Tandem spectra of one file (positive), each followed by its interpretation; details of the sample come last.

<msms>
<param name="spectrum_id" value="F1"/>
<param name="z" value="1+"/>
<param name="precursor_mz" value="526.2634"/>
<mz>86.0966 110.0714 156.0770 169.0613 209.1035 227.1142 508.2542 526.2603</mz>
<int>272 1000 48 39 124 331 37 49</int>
<ann>"C5H12N+" "C5H8N3+" "C6H10N3O2+" "" "C9H13N4O2+" "C9H15N4O3+" "" "precursor"</ann>
</msms>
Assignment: C22H36N7O8+; most likely C22H35N7O8 as [M+H]+. No structure assigned. Class: Polypeptides. RT = 1.0 min.
Possible structures for C22H35N7O8 [M+H]+ (probability): CCC(C)C(NC(=O)CNC(=O)C(N)CCC(=O)O)C(=O)NC(Cc1cnc[nH]1)C(=O)NC(C)C(=O)O (in silico), p=0.14 | CC(C)CC(NC(=O)CNC(=O)C(N)CCC(=O)O)C(=O)NC(Cc1cnc[nH]1)C(=O)NC(C)C(=O)O, p=0.08 | other, p=0.78

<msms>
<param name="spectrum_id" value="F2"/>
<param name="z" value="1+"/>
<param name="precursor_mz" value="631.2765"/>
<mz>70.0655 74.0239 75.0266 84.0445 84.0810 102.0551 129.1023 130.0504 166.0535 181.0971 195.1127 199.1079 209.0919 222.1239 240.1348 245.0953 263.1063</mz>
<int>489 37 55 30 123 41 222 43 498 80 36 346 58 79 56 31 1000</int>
<ann>"C4H8N+" "" "C3H7S+" "" "C5H10N+" "C4H8NO2+" "C6H13N2O+" "C5H8NO3+" "C5H12NO3S+" "C9H13N2O2+" "" "C9H15N2O3+" "C10H13N2O3+" "C11H16N3O2+" "C11H18N3O3+" "" ""</ann>
</msms>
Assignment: Composition C26H43N6O10S+; not identified further. RT = 1.0 min

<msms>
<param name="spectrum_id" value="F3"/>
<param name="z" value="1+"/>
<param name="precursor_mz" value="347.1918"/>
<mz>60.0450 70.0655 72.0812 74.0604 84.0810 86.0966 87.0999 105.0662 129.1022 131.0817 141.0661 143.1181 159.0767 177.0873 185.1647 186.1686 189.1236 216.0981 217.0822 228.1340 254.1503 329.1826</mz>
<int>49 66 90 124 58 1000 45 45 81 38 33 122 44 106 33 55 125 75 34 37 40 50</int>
<ann>"C2H6NO+" "C4H8N+" "C4H10N+" "C3H8NO+" "C5H10N+" "C5H12N+" "" "C3H9N2O2+" "C6H13N2O+" "" "" "C7H15N2O+" "C6H11N2O3+" "C6H13N2O4+" "" "" "C8H17N2O3+" "C8H14N3O4+" "" "" "C12H20N3O3+" "C14H25N4O5+"</ann>
</msms>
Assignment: C14H27N4O6+; most likely C14H26N4O6 as [M+H]+. No structure assigned. Class: Polypeptides. RT = 1.0 min

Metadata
Mass spectrometer: Q Exactive
Study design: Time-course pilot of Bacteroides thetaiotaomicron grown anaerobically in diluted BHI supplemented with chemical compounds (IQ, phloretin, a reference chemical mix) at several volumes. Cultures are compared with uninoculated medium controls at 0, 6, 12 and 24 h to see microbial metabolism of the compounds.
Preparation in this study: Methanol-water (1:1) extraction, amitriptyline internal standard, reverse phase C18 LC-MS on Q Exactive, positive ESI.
Sample: medium: diluted BHI; treatment: reference chemical mix; method: C18 reverse phase, positive ESI, Q Exactive; time: 6 h; run type: medium control; setting: anaerobic; extract: methanol-water (1:1)
Data set: Bacteroides thetaiotaomicron
